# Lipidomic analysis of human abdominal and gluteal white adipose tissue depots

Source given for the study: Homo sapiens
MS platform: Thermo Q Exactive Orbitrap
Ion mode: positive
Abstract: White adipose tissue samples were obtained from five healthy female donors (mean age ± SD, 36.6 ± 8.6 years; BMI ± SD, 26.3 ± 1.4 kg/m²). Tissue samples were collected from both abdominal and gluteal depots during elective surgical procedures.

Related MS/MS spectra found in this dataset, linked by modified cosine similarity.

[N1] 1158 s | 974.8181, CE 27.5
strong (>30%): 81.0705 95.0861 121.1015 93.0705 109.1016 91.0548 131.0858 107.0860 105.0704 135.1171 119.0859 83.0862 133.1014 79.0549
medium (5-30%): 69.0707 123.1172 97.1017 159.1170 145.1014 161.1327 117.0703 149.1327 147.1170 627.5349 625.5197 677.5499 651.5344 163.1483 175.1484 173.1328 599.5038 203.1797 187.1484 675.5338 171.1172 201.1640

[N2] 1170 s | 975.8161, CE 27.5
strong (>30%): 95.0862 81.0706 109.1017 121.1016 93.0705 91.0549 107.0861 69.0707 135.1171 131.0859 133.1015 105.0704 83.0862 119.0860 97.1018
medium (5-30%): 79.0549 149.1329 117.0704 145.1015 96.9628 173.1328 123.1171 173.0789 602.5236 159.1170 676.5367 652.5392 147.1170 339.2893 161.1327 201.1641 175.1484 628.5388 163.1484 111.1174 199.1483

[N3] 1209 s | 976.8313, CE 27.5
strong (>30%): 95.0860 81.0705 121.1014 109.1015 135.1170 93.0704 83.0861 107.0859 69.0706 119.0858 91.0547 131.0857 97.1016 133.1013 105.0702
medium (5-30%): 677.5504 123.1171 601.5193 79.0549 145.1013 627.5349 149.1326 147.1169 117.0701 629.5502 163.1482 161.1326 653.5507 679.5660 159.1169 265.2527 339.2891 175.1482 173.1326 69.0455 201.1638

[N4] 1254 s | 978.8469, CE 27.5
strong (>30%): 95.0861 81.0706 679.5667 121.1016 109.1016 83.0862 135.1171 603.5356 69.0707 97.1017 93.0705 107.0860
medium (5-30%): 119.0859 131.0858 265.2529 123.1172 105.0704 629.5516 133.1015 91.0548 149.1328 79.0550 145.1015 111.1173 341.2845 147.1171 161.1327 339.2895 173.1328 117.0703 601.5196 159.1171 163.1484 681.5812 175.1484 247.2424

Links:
N3 - N1: 2.0133 (+H2)
N2 - N1: 0.9980 (+N -CH)
N4 - N3: 2.0156 (+H2)

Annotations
N1: Ion formula probably C63H108NO6+.
N3: Lipid: TG 60:8 (C63H106O6, [M+NH4]+).
N2: Level 4: C62H103NO6 | [M+NH4]+.
N4: Level 3: TG 60:7 | C63H108O6 | [M+NH4]+.
